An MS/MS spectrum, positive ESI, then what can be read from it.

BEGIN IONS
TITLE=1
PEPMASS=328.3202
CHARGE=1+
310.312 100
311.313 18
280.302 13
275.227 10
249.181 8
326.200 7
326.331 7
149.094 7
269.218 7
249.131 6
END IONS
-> The ion is C20H42NO2+. Confidence 0.90. Observed at 6.1 min.
Peak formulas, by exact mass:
  m/z 310.312 C20H40NO+ loss of H2O
  m/z 280.302 C19H38N+ loss of CH4O2

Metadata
Organism or sample type: Homo sapiens
MS platform: maXis
Preparation in this study: Moist swabs (50% ethanol), extracted in ethanol-water (1:1); reverse-phase C18 LC, ESI positive, Bruker maXis Impact MS/MS.
Extract: ethanol-water (1:1)
Clinical group: healthy
Method: electrospray ionization (positive), C18 reverse phase, maXis Impact
Material: skin swab
Dataset: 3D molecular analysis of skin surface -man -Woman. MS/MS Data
